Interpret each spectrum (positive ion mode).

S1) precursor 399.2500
[98.984] 5 H4O4P+
[101.096] 11 C6H13O+
[111.044] 3
[123.041] 3
[125.000] 4 C2H6O4P+
[143.010] 15 C2H8O5P+
[199.073] 100 C6H16O5P+
[243.099] 4 C8H20O6P+ (C10H20O lost)
[267.119] 3
[299.161] 30 C12H28O6P+ (C6H12O lost)
[399.252] 3 C18H40O7P+ (precursor)
ID: Putatively Tri(butoxyethyl)phosphate (C18H39O7P, [M+H]+): C(COCCCC)OP(=O)(OCCOCCCC)OCCOCCCC. (Organic phosphoric acids and derivatives). RT = 5.7 min

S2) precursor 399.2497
[98.984] 9 H4O4P+
[101.096] 14 C6H13O+
[111.044] 3
[123.041] 2
[125.000] 5 C2H6O4P+
[143.010] 19 C2H8O5P+
[199.073] 100 C6H16O5P+
[243.099] 4 C8H20O6P+ (C10H20O lost)
[267.120] 3
[296.294] 2
[299.161] 21 C12H28O6P+ (C6H12O lost)
ID: Tentative: Tri(butoxyethyl)phosphate (C18H39O7P, [M+H]+), CCCCOCCOP(=O)(OCCOCCCC)OCCOCCCC, or a close isomer. Belongs to Organic phosphoric acids and derivatives. RT = 6.5 min

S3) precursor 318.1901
[95.085] 5 C7H11+
[97.064] 45 C6H9O+
[99.044] 100 C5H7O2+
[101.059] 14 C5H9O2+
[109.064] 5 C7H9O+
[109.101] 5 C8H13+
[111.044] 7 C6H7O2+
[111.080] 4 C7H11O+
[113.059] 12 C6H9O2+
[115.075] 33 C6H11O2+
[123.080] 8 C8H11O+ (C7H17NO5 lost)
[125.059] 6 C7H9O2+ (C8H19NO4 lost)
[127.075] 4
[137.096] 3
[141.091] 9 C8H13O2+ (C7H15NO4 lost)
[143.070] 3
[145.049] 5 C6H9O4+ (C9H19NO2 lost)
[157.086] 41 C8H13O3+ (C7H15NO3 lost)
[165.091] 3
[169.085] 6 C9H13O3+ (C6H15NO3 lost)
[203.091] 5 C9H15O5+ (C6H13NO lost)
[318.187] 8 C15H28NO6+ (precursor)
ID: The ion is C15H28NO6+. Estimated probability 0.99. RT = 10.1 min

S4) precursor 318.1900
[95.085] 7 C7H11+
[97.064] 47 C6H9O+
[99.044] 100 C5H7O2+
[101.059] 15 C5H9O2+
[109.065] 4 C7H9O+
[109.101] 4 C8H13+
[111.044] 4
[111.080] 5 C7H11O+
[113.059] 14 C6H9O2+
[115.075] 41 C6H11O2+
[123.080] 8 C8H11O+ (C7H17NO5 lost)
[125.060] 4 C7H9O2+ (C8H19NO4 lost)
[127.075] 5 C7H11O2+ (C8H17NO4 lost)
[137.096] 5 C9H13O+ (C6H15NO5 lost)
[141.091] 11 C8H13O2+ (C7H15NO4 lost)
[143.070] 5 C7H11O3+ (C8H17NO3 lost)
[145.049] 7 C6H9O4+ (C9H19NO2 lost)
[157.086] 66 C8H13O3+ (C7H15NO3 lost)
[169.086] 8 C9H13O3+ (C6H15NO3 lost)
[203.091] 5 C9H15O5+ (C6H13NO lost)
[257.995] 4
[318.190] 27 C15H28NO6+ (precursor)
ID: The ion is C15H28NO6+. Estimated probability 0.99. RT = 13.2 min

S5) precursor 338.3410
[95.085] 9
[97.101] 14 C7H13+
[100.075] 6
[109.101] 8 C8H13+
[111.080] 5
[111.116] 10 C8H15+
[114.091] 10 C6H12NO+
[121.101] 7 C9H13+
[123.117] 6 C9H15+
[125.096] 5
[128.107] 9 C7H14NO+
[135.117] 11 C10H15+
[139.112] 6 C9H15O+ (C13H29N lost)
[142.122] 6 C8H16NO+ (C14H28 lost)
[149.132] 11 C11H17+ (C11H27NO lost)
[156.138] 5 C9H18NO+ (C13H26 lost)
[163.148] 6 C12H19+ (C10H25NO lost)
[170.154] 5 C10H20NO+ (C12H24 lost)
[198.185] 4 C12H24NO+ (C10H20 lost)
[303.304] 32 C22H39+ (H2O + NH3 lost)
[321.314] 32 C22H41O+ (NH3 lost)
[338.341] 100 C22H44NO+ (precursor)
ID: Lipid FA 22:1 amide (C22H43NO, [M+H]+), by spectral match. Belongs to fatty acid amide. RT = 14.0 min

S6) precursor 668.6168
[283.263] 99 C18H35O2+
[311.294] 100 C20H39O2+
[668.618] 30 C41H82NO5+ (precursor)
ID: Best ion formula, uncertain: C41H82NO5+. RT = 23.5 min

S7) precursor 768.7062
[467.448] 8 C30H59O3+
[481.479] 3
[495.470] 83
[509.480] 32
[523.471] 100 C33H63O4+
[537.504] 10
[551.522] 25
[579.571] 3
[749.829] 13
[750.775] 9
[768.710] 2 C47H94NO6+ (precursor)
ID: The ion is C47H94NO6+. Class: Glycerolipids. Estimated probability 1.00. RT = 27.2 min

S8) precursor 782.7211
[95.085] 28 C7H11+
[97.101] 10 C7H13+
[109.101] 23 C8H13+
[111.117] 7 C8H15+
[123.117] 16 C9H15+
[137.132] 9 C10H17+
[151.148] 4 C11H19+
[207.211] 3
[211.206] 11 C14H27O+
[225.221] 6 C15H29O+
[239.237] 11 C16H31O+
[481.425] 3
[495.440] 19 C31H59O4+
[509.456] 100 C32H61O4+
[510.459] 19
[523.472] 87 C33H63O4+
[524.475] 18
[537.487] 75 C34H65O4+
[538.491] 16
[551.503] 21 C35H67O4+
[552.507] 5
[565.518] 5 C36H69O4+
ID: [M+NH4]+ of TG 45:0, C48H92O6 (rule-based lipid annotation). RT = 27.4 min

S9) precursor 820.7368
[95.085] 14 C7H11+
[97.101] 7 C7H13+
[109.101] 10 C8H13+
[111.080] 8 C7H11O+
[121.101] 17 C9H13+
[123.117] 9 C9H15+
[135.117] 14 C10H15+
[137.132] 6 C10H17+
[149.132] 6 C11H17+
[219.210] 15 C16H27+
[237.221] 14 C16H29O+
[239.237] 6 C16H31O+
[311.258] 13 C19H35O3+
[313.273] 23 C19H37O3+
[521.455] 16 C33H61O4+
[535.470] 8 C34H63O4+
[547.472] 29 C35H63O4+
[549.486] 100 C35H65O4+
[561.486] 5 C36H65O4+
[563.503] 7 C36H67O4+
[575.503] 11 C37H67O4+
[577.518] 7 C37H69O4+
ID: Level 3: TG 48:2 | C51H94O6 | [M+NH4]+. Only the total of carbons and double bonds is known. RT = 27.4 min

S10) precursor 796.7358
[495.543] 5
[509.542] 30
[523.534] 100
[524.402] 4
[537.561] 91 C36H73O2+
[538.403] 2
[551.567] 54
[565.572] 11
[579.598] 3
[778.927] 3
[796.729] 18 C49H98NO6+ (precursor)
ID: The ion is C49H98NO6+. Class: Glycerolipids. Estimated probability 0.92. RT = 27.6 min

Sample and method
Instrument: LTQ Velos ETD
Method: LC-MS/MS lipidomics, positive mode
Run type: blank
Study: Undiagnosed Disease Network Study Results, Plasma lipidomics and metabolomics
